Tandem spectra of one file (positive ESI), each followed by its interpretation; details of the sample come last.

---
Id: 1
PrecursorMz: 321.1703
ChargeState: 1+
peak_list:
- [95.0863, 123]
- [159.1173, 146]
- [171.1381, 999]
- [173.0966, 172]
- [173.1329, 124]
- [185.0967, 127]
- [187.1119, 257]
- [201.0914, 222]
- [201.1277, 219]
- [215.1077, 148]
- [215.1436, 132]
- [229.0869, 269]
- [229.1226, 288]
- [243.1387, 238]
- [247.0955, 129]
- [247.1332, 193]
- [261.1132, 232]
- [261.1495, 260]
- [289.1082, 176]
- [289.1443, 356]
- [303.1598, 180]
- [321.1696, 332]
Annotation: Ion formula C18H25O5+; adduct and structure open. It comes off at 293 s.
Fragment ions: 95.0863 C7H11+; 159.1173 C12H15+ loss of C6H10O5; 171.1381 C10H19O2+ loss of C8H6O3; 173.0966 C12H13O+ loss of C6H12O4; 173.1329 C13H17+ loss of C5H8O5; 185.0967 C13H13O+ loss of C5H12O4; 187.1119 C13H15O+ loss of C5H10O4; 201.0914 C13H13O2+ loss of C5H12O3; 201.1277 C14H17O+ loss of C4H8O4; 215.1077 C14H15O2+ loss of C4H10O3; 215.1436 C15H19O+ loss of C3H6O4; 229.1226 C15H17O2+ loss of C3H8O3; 243.1387 C16H19O2+ loss of C2H6O3; 247.1332 C15H19O3+ loss of C3H6O2; 261.1132 C15H17O4+ loss of C3H8O; 261.1495 C16H21O3+ loss of C2H4O2; 289.1443 C17H21O4+ loss of CH4O; 303.1598 C18H23O4+ loss of H2O; 321.1696 C18H25O5+ (precursor)

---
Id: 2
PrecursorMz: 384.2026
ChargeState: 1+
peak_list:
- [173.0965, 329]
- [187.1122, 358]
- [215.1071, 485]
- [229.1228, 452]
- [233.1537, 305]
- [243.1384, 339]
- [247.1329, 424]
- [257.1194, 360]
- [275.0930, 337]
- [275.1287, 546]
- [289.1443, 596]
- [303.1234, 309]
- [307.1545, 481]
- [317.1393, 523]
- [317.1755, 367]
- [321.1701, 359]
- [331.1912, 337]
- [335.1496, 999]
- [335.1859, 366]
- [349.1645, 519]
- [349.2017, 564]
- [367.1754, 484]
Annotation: Likely formula C19H26O7 ([M+NH4]+, ion C19H30NO7+). It comes off at 282 s.
Fragment ions: 173.0965 C12H13O+; 187.1122 C13H15O+ loss of C6H15NO6; 233.1537 C15H21O2+ loss of C4H9NO5; 243.1384 C16H19O2+ loss of C3H11NO5; 247.1329 C15H19O3+ loss of C4H11NO4; 257.1194 C16H17O3+ loss of C3H13NO4; 275.1287 C16H19O4+ loss of C3H11NO3; 289.1443 C17H21O4+ loss of C2H9NO3; 303.1234 C17H19O5+ loss of C2H11NO2; 307.1545 C17H23O5+ loss of C2H7NO2; 317.1393 C18H21O5+ loss of CH9NO2; 321.1701 C18H25O5+ loss of CH5NO2; 335.1496 C18H23O6+ loss of CH7NO; 349.1645 C19H25O6+ loss of H2O + NH3; 367.1754 C19H27O7+ loss of NH3

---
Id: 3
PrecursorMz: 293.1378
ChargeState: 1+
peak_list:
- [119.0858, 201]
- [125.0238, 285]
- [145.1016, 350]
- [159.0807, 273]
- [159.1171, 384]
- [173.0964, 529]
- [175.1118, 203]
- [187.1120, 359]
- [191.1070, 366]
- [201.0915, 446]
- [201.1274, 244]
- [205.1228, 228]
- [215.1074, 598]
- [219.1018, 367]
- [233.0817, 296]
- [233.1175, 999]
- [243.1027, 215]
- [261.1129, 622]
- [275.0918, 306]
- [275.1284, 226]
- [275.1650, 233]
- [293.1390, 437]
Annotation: Ion formula C16H21O5+; adduct and structure open. It comes off at 281 s.
Fragment ions: 119.0858 C9H11+ loss of C7H10O5; 125.0238 C6H5O3+ loss of C10H16O2; 145.1016 C11H13+ loss of C5H8O5; 159.0807 C11H11O+ loss of C5H10O4; 159.1171 C12H15+ loss of C4H6O5; 173.0964 C12H13O+ loss of C4H8O4; 175.1118 C12H15O+ loss of C4H6O4; 187.1120 C13H15O+ loss of C3H6O4; 191.1070 C12H15O2+ loss of C4H6O3; 201.0915 C13H13O2+ loss of C3H8O3; 201.1274 C14H17O+ loss of C2H4O4; 205.1228 C13H17O2+ loss of C3H4O3; 215.1074 C14H15O2+ loss of C2H6O3; 219.1018 C13H15O3+ loss of C3H6O2; 233.0817 C13H13O4+ loss of C3H8O; 233.1175 C14H17O3+ loss of C2H4O2; 243.1027 C15H15O3+ loss of CH6O2; 261.1129 C15H17O4+ loss of CH4O; 275.1284 C16H19O4+ loss of H2O; 293.1390 C16H21O5+ (precursor)

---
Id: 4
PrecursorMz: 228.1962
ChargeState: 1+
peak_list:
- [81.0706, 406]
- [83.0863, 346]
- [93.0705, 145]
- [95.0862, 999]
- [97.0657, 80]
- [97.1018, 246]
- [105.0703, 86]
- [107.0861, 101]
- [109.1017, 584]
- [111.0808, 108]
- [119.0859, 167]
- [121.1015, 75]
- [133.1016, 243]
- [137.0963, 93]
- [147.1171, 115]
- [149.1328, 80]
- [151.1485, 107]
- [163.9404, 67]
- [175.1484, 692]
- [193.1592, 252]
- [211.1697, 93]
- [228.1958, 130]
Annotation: Ion formula C13H26NO2+; adduct and structure open. Likely class: Fatty Acyls. It comes off at 284 s.
Fragment ions: 81.0706 C6H9+ loss of C7H17NO2; 83.0863 C6H11+ loss of C7H15NO2; 93.0705 C7H9+ loss of C6H17NO2; 95.0862 C7H11+ loss of C6H15NO2; 97.0657 C6H9O+ loss of C7H17NO; 97.1018 C7H13+ loss of C6H13NO2; 105.0703 C8H9+ loss of C5H17NO2; 107.0861 C8H11+ loss of C5H15NO2; 109.1017 C8H13+ loss of C5H13NO2; 111.0808 C7H11O+ loss of C6H15NO; 119.0859 C9H11+ loss of C4H15NO2; 121.1015 C9H13+ loss of C4H13NO2; 133.1016 C10H13+ loss of C3H13NO2; 147.1171 C11H15+ loss of C2H11NO2; 149.1328 C11H17+ loss of C2H9NO2; 151.1485 C11H19+ loss of C2H7NO2; 175.1484 C13H19+ loss of 2 H2O + NH3; 193.1592 C13H21O+ loss of H2O + NH3; 211.1697 C13H23O2+ loss of NH3; 228.1958 C13H26NO2+ (precursor)

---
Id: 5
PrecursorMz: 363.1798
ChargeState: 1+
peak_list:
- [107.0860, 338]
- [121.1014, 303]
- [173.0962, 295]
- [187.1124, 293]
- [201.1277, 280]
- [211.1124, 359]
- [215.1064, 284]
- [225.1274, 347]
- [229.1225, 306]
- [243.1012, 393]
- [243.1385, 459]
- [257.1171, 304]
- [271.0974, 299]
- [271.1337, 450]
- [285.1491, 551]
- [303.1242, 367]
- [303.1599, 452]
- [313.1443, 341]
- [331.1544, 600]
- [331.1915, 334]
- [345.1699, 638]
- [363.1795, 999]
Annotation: Likely formula C20H26O6 ([M+H]+, ion C20H27O6+). It comes off at 281 s.
Fragment ions: 107.0860 C8H11+; 121.1014 C9H13+; 173.0962 C12H13O+ loss of C8H14O5; 187.1124 C13H15O+ loss of C7H12O5; 201.1277 C14H17O+ loss of C6H10O5; 211.1124 C15H15O+ loss of C5H12O5; 215.1064 C14H15O2+ loss of C6H12O4; 225.1274 C16H17O+ loss of C4H10O5; 229.1225 C15H17O2+ loss of C5H10O4; 243.1385 C16H19O2+ loss of C4H8O4; 257.1171 C16H17O3+ loss of C4H10O3; 271.1337 C17H19O3+ loss of C3H8O3; 285.1491 C18H21O3+ loss of C2H6O3; 303.1242 C17H19O5+ loss of C3H8O; 303.1599 C18H23O4+ loss of C2H4O2; 313.1443 C19H21O4+ loss of CH6O2; 331.1544 C19H23O5+ loss of CH4O; 345.1699 C20H25O5+ loss of H2O; 363.1795 C20H27O6+ (precursor)

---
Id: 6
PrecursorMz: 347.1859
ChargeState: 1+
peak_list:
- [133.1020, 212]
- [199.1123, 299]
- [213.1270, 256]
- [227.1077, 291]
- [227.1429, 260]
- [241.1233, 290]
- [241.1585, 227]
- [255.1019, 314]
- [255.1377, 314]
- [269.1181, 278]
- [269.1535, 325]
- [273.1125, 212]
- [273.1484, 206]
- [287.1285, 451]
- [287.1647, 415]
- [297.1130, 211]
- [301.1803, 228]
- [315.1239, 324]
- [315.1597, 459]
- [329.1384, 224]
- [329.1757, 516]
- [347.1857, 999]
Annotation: Ion formula C20H27O5+; adduct and structure open. It comes off at 288 s.
Fragment ions: 133.1020 C10H13+; 199.1123 C14H15O+ loss of C6H12O4; 227.1077 C15H15O2+ loss of C5H12O3; 227.1429 C16H19O+ loss of C4H8O4; 241.1233 C16H17O2+ loss of C4H10O3; 241.1585 C17H21O+ loss of C3H6O4; 255.1377 C17H19O2+ loss of C3H8O3; 269.1181 C17H17O3+ loss of C3H10O2; 269.1535 C18H21O2+ loss of C2H6O3; 273.1125 C16H17O4+ loss of C4H10O; 273.1484 C17H21O3+ loss of C3H6O2; 287.1285 C17H19O4+ loss of C3H8O; 287.1647 C18H23O3+ loss of C2H4O2; 301.1803 C19H25O3+ loss of CH2O2; 315.1597 C19H23O4+ loss of CH4O; 329.1757 C20H25O4+ loss of H2O; 347.1857 C20H27O5+ (precursor)

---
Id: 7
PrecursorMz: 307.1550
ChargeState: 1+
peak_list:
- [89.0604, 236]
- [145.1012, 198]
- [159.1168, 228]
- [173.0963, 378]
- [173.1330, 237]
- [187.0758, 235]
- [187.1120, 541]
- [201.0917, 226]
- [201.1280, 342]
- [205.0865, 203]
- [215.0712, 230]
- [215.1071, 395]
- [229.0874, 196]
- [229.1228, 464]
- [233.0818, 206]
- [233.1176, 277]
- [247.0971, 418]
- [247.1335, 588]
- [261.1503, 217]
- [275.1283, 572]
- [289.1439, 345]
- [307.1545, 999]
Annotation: Ion formula C17H23O5+; adduct and structure open. It comes off at 272 s.
Fragment ions: 145.1012 C11H13+ loss of C6H10O5; 159.1168 C12H15+ loss of C5H8O5; 173.0963 C12H13O+ loss of C5H10O4; 173.1330 C13H17+ loss of C4H6O5; 187.0758 C12H11O2+ loss of C5H12O3; 187.1120 C13H15O+ loss of C4H8O4; 201.0917 C13H13O2+ loss of C4H10O3; 201.1280 C14H17O+ loss of C3H6O4; 205.0865 C12H13O3+ loss of C5H10O2; 215.1071 C14H15O2+ loss of C3H8O3; 229.0874 C14H13O3+ loss of C3H10O2; 229.1228 C15H17O2+ loss of C2H6O3; 233.0818 C13H13O4+ loss of C4H10O; 233.1176 C14H17O3+ loss of C3H6O2; 247.0971 C14H15O4+ loss of C3H8O; 247.1335 C15H19O3+ loss of C2H4O2; 261.1503 C16H21O3+ loss of CH2O2; 275.1283 C16H19O4+ loss of CH4O; 289.1439 C17H21O4+ loss of H2O; 307.1545 C17H23O5+ (precursor)

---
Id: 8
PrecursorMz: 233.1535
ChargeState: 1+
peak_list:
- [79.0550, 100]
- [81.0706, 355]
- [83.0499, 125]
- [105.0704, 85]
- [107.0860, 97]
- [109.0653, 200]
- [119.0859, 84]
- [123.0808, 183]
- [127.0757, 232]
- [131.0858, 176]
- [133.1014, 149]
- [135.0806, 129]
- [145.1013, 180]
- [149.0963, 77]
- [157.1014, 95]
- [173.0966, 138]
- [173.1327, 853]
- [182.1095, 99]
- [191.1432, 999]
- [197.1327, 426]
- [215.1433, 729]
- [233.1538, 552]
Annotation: Ion formula C15H21O2+; adduct and structure open. It comes off at 284 s.
Fragment ions: 79.0550 C6H7+ loss of C9H14O2; 81.0706 C6H9+ loss of C9H12O2; 83.0499 C5H7O+ loss of C10H14O; 105.0704 C8H9+ loss of C7H12O2; 107.0860 C8H11+ loss of C7H10O2; 109.0653 C7H9O+ loss of C8H12O; 119.0859 C9H11+ loss of C6H10O2; 123.0808 C8H11O+ loss of C7H10O; 127.0757 C7H11O2+ loss of C8H10; 131.0858 C10H11+ loss of C5H10O2; 133.1014 C10H13+ loss of C5H8O2; 135.0806 C9H11O+ loss of C6H10O; 145.1013 C11H13+ loss of C4H8O2; 149.0963 C10H13O+ loss of C5H8O; 157.1014 C12H13+ loss of C3H8O2; 173.0966 C12H13O+ loss of C3H8O; 173.1327 C13H17+ loss of C2H4O2; 191.1432 C13H19O+ loss of C2H2O; 197.1327 C15H17+ loss of 2 H2O; 215.1433 C15H19O+ loss of H2O; 233.1538 C15H21O2+ (precursor)

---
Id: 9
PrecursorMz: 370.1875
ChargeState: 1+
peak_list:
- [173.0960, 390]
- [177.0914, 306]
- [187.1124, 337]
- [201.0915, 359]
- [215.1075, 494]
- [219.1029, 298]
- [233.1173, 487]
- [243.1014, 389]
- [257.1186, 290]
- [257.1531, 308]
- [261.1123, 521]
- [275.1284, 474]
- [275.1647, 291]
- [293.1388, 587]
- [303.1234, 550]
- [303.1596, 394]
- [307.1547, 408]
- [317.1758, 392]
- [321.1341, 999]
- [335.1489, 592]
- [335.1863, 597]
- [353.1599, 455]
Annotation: Likely formula C18H24O7 ([M+NH4]+, ion C18H28NO7+). It comes off at 276 s.
Fragment ions: 173.0960 C12H13O+ loss of C6H15NO6; 177.0914 C11H13O2+ loss of C7H15NO5; 187.1124 C13H15O+ loss of C5H13NO6; 201.0915 C13H13O2+ loss of C5H15NO5; 219.1029 C13H15O3+ loss of C5H13NO4; 233.1173 C14H17O3+ loss of C4H11NO4; 243.1014 C15H15O3+ loss of C3H13NO4; 257.1186 C16H17O3+ loss of C2H11NO4; 261.1123 C15H17O4+ loss of C3H11NO3; 275.1284 C16H19O4+ loss of C2H9NO3; 275.1647 C17H23O3+ loss of CH5NO4; 293.1388 C16H21O5+ loss of C2H7NO2; 303.1234 C17H19O5+ loss of CH9NO2; 307.1547 C17H23O5+ loss of CH5NO2; 321.1341 C17H21O6+ loss of CH7NO; 335.1489 C18H23O6+ loss of H2O + NH3; 353.1599 C18H25O7+ loss of NH3

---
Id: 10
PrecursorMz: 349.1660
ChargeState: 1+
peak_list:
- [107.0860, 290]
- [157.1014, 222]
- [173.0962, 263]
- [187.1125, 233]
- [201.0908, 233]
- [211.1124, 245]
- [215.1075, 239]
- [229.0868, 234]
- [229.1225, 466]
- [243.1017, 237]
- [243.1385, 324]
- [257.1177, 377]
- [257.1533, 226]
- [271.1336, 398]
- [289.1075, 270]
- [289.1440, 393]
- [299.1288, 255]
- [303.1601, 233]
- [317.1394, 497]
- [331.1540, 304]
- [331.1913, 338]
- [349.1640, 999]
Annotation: Ion formula C19H25O6+; adduct and structure open. It comes off at 275 s.
Fragment ions: 107.0860 C8H11+; 157.1014 C12H13+ loss of C7H12O6; 173.0962 C12H13O+ loss of C7H12O5; 187.1125 C13H15O+ loss of C6H10O5; 201.0908 C13H13O2+ loss of C6H12O4; 211.1124 C15H15O+ loss of C4H10O5; 215.1075 C14H15O2+ loss of C5H10O4; 229.0868 C14H13O3+ loss of C5H12O3; 229.1225 C15H17O2+ loss of C4H8O4; 243.1017 C15H15O3+ loss of C4H10O3; 243.1385 C16H19O2+ loss of C3H6O4; 257.1177 C16H17O3+ loss of C3H8O3; 271.1336 C17H19O3+ loss of C2H6O3; 289.1075 C16H17O5+ loss of C3H8O; 289.1440 C17H21O4+ loss of C2H4O2; 299.1288 C18H19O4+ loss of CH6O2; 303.1601 C18H23O4+ loss of CH2O2; 317.1394 C18H21O5+ loss of CH4O; 331.1540 C19H23O5+ loss of H2O; 349.1640 C19H25O6+ (precursor)

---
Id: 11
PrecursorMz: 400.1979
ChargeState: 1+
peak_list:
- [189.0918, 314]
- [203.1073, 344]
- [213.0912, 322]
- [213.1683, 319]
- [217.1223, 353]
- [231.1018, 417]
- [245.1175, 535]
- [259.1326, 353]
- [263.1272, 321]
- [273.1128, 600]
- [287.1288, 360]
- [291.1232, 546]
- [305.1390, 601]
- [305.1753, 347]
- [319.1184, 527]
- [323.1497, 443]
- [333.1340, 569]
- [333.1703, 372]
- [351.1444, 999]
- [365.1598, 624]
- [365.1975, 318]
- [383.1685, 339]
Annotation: Ion formula C19H30NO8+; adduct and structure open. It comes off at 274 s.
Fragment ions: 189.0918 C12H13O2+; 203.1073 C13H15O2+ loss of C6H15NO6; 213.0912 C14H13O2+ loss of C5H17NO6; 217.1223 C14H17O2+ loss of C5H13NO6; 259.1326 C16H19O3+ loss of C3H11NO5; 273.1128 C16H17O4+ loss of C3H13NO4; 287.1288 C17H19O4+ loss of C2H11NO4; 291.1232 C16H19O5+ loss of C3H11NO3; 305.1390 C17H21O5+ loss of C2H9NO3; 305.1753 C18H25O4+ loss of CH5NO4; 319.1184 C17H19O6+ loss of C2H11NO2; 323.1497 C17H23O6+ loss of C2H7NO2; 333.1340 C18H21O6+ loss of CH9NO2; 351.1444 C18H23O7+ loss of CH7NO; 365.1598 C19H25O7+ loss of H2O + NH3

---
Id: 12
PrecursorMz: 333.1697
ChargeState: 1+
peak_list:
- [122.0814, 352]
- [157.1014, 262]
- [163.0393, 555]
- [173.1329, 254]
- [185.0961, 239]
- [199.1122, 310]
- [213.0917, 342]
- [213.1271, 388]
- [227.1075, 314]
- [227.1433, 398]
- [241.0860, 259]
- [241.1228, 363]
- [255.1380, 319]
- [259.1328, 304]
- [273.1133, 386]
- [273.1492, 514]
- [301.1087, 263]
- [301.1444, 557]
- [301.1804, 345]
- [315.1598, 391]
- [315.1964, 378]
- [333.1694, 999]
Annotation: Ion formula C19H25O5+; adduct and structure open. It comes off at 290 s.
Fragment ions: 157.1014 C12H13+ loss of C7H12O5; 163.0393 C9H7O3+ loss of C10H18O2; 173.1329 C13H17+ loss of C6H8O5; 185.0961 C13H13O+ loss of C6H12O4; 199.1122 C14H15O+ loss of C5H10O4; 213.0917 C14H13O2+ loss of C5H12O3; 227.1075 C15H15O2+ loss of C4H10O3; 227.1433 C16H19O+ loss of C3H6O4; 241.1228 C16H17O2+ loss of C3H8O3; 255.1380 C17H19O2+ loss of C2H6O3; 259.1328 C16H19O3+ loss of C3H6O2; 273.1133 C16H17O4+ loss of C3H8O; 273.1492 C17H21O3+ loss of C2H4O2; 301.1444 C18H21O4+ loss of CH4O; 315.1598 C19H23O4+ loss of H2O; 333.1694 C19H25O5+ (precursor)

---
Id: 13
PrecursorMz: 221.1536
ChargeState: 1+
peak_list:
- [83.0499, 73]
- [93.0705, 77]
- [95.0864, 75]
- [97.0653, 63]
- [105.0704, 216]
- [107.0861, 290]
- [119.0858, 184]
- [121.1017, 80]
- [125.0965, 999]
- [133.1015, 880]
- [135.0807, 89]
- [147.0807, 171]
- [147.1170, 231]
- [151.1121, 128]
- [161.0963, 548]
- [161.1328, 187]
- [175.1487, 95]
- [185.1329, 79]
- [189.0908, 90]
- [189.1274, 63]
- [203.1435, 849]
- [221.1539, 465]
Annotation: Ion formula C14H21O2+; adduct and structure open. It comes off at 290 s.
Fragment ions: 83.0499 C5H7O+ loss of C9H14O; 93.0705 C7H9+ loss of C7H12O2; 95.0864 C7H11+ loss of C7H10O2; 97.0653 C6H9O+ loss of C8H12O; 105.0704 C8H9+ loss of C6H12O2; 107.0861 C8H11+ loss of C6H10O2; 119.0858 C9H11+ loss of C5H10O2; 121.1017 C9H13+ loss of C5H8O2; 125.0965 C8H13O+ loss of C6H8O; 133.1015 C10H13+ loss of C4H8O2; 135.0807 C9H11O+ loss of C5H10O; 147.0807 C10H11O+ loss of C4H10O; 147.1170 C11H15+ loss of C3H6O2; 151.1121 C10H15O+ loss of C4H6O; 161.0963 C11H13O+ loss of C3H8O; 161.1328 C12H17+ loss of C2H4O2; 175.1487 C13H19+ loss of CH2O2; 185.1329 C14H17+ loss of 2 H2O; 189.1274 C13H17O+ loss of CH4O; 203.1435 C14H19O+ loss of H2O; 221.1539 C14H21O2+ (precursor)

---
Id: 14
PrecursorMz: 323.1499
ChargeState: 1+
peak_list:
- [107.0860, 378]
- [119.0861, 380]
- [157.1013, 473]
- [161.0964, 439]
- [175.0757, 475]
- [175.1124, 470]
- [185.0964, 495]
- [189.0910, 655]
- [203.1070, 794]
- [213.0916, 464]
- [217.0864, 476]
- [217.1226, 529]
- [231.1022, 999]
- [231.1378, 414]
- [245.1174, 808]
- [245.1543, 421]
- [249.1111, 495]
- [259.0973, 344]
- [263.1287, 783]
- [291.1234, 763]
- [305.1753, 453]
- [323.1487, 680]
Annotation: Ion formula C17H23O6+; adduct and structure open. It comes off at 276 s.
Fragment ions: 107.0860 C8H11+; 119.0861 C9H11+; 157.1013 C12H13+ loss of C5H10O6; 161.0964 C11H13O+ loss of C6H10O5; 175.0757 C11H11O2+ loss of C6H12O4; 175.1124 C12H15O+ loss of C5H8O5; 185.0964 C13H13O+ loss of C4H10O5; 189.0910 C12H13O2+ loss of C5H10O4; 203.1070 C13H15O2+ loss of C4H8O4; 213.0916 C14H13O2+ loss of C3H10O4; 217.0864 C13H13O3+ loss of C4H10O3; 217.1226 C14H17O2+ loss of C3H6O4; 231.1022 C14H15O3+ loss of C3H8O3; 231.1378 C15H19O2+ loss of C2H4O4; 245.1174 C15H17O3+ loss of C2H6O3; 245.1543 C16H21O2+ loss of CH2O4; 259.0973 C15H15O4+ loss of C2H8O2; 263.1287 C15H19O4+ loss of C2H4O2; 291.1234 C16H19O5+ loss of CH4O; 323.1487 C17H23O6+ (precursor)

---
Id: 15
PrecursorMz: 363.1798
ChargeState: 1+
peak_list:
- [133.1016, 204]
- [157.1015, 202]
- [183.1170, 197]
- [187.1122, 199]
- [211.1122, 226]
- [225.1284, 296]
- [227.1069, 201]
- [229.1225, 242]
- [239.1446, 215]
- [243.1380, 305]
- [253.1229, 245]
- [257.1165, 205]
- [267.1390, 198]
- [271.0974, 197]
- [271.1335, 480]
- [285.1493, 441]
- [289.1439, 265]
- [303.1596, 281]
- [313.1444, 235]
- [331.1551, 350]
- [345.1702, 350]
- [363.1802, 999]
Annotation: Likely formula C20H26O6 ([M+H]+, ion C20H27O6+). It comes off at 291 s.
Fragment ions: 133.1016 C10H13+; 157.1015 C12H13+; 183.1170 C14H15+ loss of C6H12O6; 187.1122 C13H15O+ loss of C7H12O5; 211.1122 C15H15O+ loss of C5H12O5; 225.1284 C16H17O+ loss of C4H10O5; 227.1069 C15H15O2+ loss of C5H12O4; 229.1225 C15H17O2+ loss of C5H10O4; 239.1446 C17H19O+ loss of C3H8O5; 243.1380 C16H19O2+ loss of C4H8O4; 253.1229 C17H17O2+ loss of C3H10O4; 267.1390 C18H19O2+ loss of C2H8O4; 271.1335 C17H19O3+ loss of C3H8O3; 285.1493 C18H21O3+ loss of C2H6O3; 289.1439 C17H21O4+ loss of C3H6O2; 303.1596 C18H23O4+ loss of C2H4O2; 313.1444 C19H21O4+ loss of CH6O2; 331.1551 C19H23O5+ loss of CH4O; 345.1702 C20H25O5+ loss of H2O; 363.1802 C20H27O6+ (precursor)

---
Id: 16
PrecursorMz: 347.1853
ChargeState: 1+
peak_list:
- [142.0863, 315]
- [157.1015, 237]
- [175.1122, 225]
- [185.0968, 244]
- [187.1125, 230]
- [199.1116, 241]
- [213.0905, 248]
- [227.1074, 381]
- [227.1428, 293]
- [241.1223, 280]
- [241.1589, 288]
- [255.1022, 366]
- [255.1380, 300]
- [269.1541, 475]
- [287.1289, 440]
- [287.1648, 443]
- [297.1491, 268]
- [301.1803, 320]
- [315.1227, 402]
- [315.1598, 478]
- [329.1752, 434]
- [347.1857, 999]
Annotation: Ion formula C20H27O5+; adduct and structure open. It comes off at 294 s.
Fragment ions: 157.1015 C12H13+ loss of C8H14O5; 175.1122 C12H15O+ loss of C8H12O4; 185.0968 C13H13O+ loss of C7H14O4; 187.1125 C13H15O+ loss of C7H12O4; 199.1116 C14H15O+ loss of C6H12O4; 227.1074 C15H15O2+ loss of C5H12O3; 227.1428 C16H19O+ loss of C4H8O4; 241.1223 C16H17O2+ loss of C4H10O3; 241.1589 C17H21O+ loss of C3H6O4; 255.1380 C17H19O2+ loss of C3H8O3; 269.1541 C18H21O2+ loss of C2H6O3; 287.1289 C17H19O4+ loss of C3H8O; 287.1648 C18H23O3+ loss of C2H4O2; 297.1491 C19H21O3+ loss of CH6O2; 301.1803 C19H25O3+ loss of CH2O2; 315.1598 C19H23O4+ loss of CH4O; 329.1752 C20H25O4+ loss of H2O; 347.1857 C20H27O5+ (precursor)

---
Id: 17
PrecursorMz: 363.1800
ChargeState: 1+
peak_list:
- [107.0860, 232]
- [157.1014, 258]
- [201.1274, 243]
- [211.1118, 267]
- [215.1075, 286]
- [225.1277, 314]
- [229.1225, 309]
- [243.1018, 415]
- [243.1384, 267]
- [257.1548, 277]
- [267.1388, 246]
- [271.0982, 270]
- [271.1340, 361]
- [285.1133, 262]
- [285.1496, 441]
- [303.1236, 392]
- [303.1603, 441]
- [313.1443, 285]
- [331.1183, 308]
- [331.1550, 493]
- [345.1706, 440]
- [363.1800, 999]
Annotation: Ion formula C20H27O6+; adduct and structure open. It comes off at 274 s.
Fragment ions: 107.0860 C8H11+; 157.1014 C12H13+; 201.1274 C14H17O+ loss of C6H10O5; 211.1118 C15H15O+ loss of C5H12O5; 215.1075 C14H15O2+ loss of C6H12O4; 225.1277 C16H17O+ loss of C4H10O5; 229.1225 C15H17O2+ loss of C5H10O4; 243.1018 C15H15O3+ loss of C5H12O3; 243.1384 C16H19O2+ loss of C4H8O4; 257.1548 C17H21O2+ loss of C3H6O4; 267.1388 C18H19O2+ loss of C2H8O4; 271.1340 C17H19O3+ loss of C3H8O3; 285.1133 C17H17O4+ loss of C3H10O2; 285.1496 C18H21O3+ loss of C2H6O3; 303.1236 C17H19O5+ loss of C3H8O; 303.1603 C18H23O4+ loss of C2H4O2; 313.1443 C19H21O4+ loss of CH6O2; 331.1550 C19H23O5+ loss of CH4O; 345.1706 C20H25O5+ loss of H2O; 363.1800 C20H27O6+ (precursor)

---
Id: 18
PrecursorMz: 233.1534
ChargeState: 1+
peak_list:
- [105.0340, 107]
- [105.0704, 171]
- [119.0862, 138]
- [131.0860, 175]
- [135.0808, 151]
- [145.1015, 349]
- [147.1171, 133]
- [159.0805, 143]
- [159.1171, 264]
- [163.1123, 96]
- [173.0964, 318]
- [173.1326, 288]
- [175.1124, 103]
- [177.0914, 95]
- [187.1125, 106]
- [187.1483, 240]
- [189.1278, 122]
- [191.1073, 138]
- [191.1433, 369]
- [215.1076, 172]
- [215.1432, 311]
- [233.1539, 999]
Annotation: Ion formula C15H21O2+; adduct and structure open. It comes off at 293 s.
Fragment ions: 105.0340 C7H5O+ loss of C8H16O; 105.0704 C8H9+ loss of C7H12O2; 119.0862 C9H11+ loss of C6H10O2; 131.0860 C10H11+ loss of C5H10O2; 135.0808 C9H11O+ loss of C6H10O; 145.1015 C11H13+ loss of C4H8O2; 147.1171 C11H15+ loss of C4H6O2; 159.0805 C11H11O+ loss of C4H10O; 159.1171 C12H15+ loss of C3H6O2; 163.1123 C11H15O+ loss of C4H6O; 173.0964 C12H13O+ loss of C3H8O; 173.1326 C13H17+ loss of C2H4O2; 175.1124 C12H15O+ loss of C3H6O; 177.0914 C11H13O2+ loss of C4H8; 187.1125 C13H15O+ loss of C2H6O; 187.1483 C14H19+ loss of CH2O2; 189.1278 C13H17O+ loss of C2H4O; 191.1073 C12H15O2+ loss of C3H6; 191.1433 C13H19O+ loss of C2H2O; 215.1432 C15H19O+ loss of H2O; 233.1539 C15H21O2+ (precursor)

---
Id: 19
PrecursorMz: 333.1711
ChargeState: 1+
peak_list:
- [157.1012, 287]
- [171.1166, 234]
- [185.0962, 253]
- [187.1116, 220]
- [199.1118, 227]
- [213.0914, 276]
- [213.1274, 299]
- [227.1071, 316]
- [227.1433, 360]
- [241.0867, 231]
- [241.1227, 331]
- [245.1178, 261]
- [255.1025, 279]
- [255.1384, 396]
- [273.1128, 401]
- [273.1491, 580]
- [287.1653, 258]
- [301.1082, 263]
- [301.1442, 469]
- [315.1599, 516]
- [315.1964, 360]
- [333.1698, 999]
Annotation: Ion formula C19H25O5+; adduct and structure open. It comes off at 273 s.
Fragment ions: 157.1012 C12H13+ loss of C7H12O5; 171.1166 C13H15+ loss of C6H10O5; 185.0962 C13H13O+ loss of C6H12O4; 187.1116 C13H15O+ loss of C6H10O4; 199.1118 C14H15O+ loss of C5H10O4; 213.0914 C14H13O2+ loss of C5H12O3; 213.1274 C15H17O+ loss of C4H8O4; 227.1071 C15H15O2+ loss of C4H10O3; 227.1433 C16H19O+ loss of C3H6O4; 241.1227 C16H17O2+ loss of C3H8O3; 245.1178 C15H17O3+ loss of C4H8O2; 255.1025 C16H15O3+ loss of C3H10O2; 255.1384 C17H19O2+ loss of C2H6O3; 273.1128 C16H17O4+ loss of C3H8O; 273.1491 C17H21O3+ loss of C2H4O2; 287.1653 C18H23O3+ loss of CH2O2; 301.1442 C18H21O4+ loss of CH4O; 315.1599 C19H23O4+ loss of H2O; 333.1698 C19H25O5+ (precursor)

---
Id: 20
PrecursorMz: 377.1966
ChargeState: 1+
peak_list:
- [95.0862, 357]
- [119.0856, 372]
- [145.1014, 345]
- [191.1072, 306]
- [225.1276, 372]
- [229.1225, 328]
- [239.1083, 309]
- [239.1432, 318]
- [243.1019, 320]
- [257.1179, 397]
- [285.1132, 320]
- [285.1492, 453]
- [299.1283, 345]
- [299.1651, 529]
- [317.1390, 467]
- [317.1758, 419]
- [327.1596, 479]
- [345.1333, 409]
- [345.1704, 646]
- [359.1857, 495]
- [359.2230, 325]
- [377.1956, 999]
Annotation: Likely formula C21H28O6 ([M+H]+, ion C21H29O6+). It comes off at 290 s.
Fragment ions: 95.0862 C7H11+; 119.0856 C9H11+; 145.1014 C11H13+; 191.1072 C12H15O2+ loss of C9H14O4; 225.1276 C16H17O+ loss of C5H12O5; 229.1225 C15H17O2+ loss of C6H12O4; 239.1432 C17H19O+ loss of C4H10O5; 243.1019 C15H15O3+ loss of C6H14O3; 257.1179 C16H17O3+ loss of C5H12O3; 285.1492 C18H21O3+ loss of C3H8O3; 299.1283 C18H19O4+ loss of C3H10O2; 299.1651 C19H23O3+ loss of C2H6O3; 317.1390 C18H21O5+ loss of C3H8O; 317.1758 C19H25O4+ loss of C2H4O2; 327.1596 C20H23O4+ loss of CH6O2; 345.1704 C20H25O5+ loss of CH4O; 359.1857 C21H27O5+ loss of H2O; 377.1956 C21H29O6+ (precursor)

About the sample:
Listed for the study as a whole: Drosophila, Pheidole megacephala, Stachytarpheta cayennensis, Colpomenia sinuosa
Mass spectrometer: Q Exactive
Sample metadata: extract: methanol (100%); method: C18 reverse phase, positive mode, Q Exactive; material: seawater dissolved organic matter; latitude and longitude as deposited: 21.63 N, 158.05 W
Data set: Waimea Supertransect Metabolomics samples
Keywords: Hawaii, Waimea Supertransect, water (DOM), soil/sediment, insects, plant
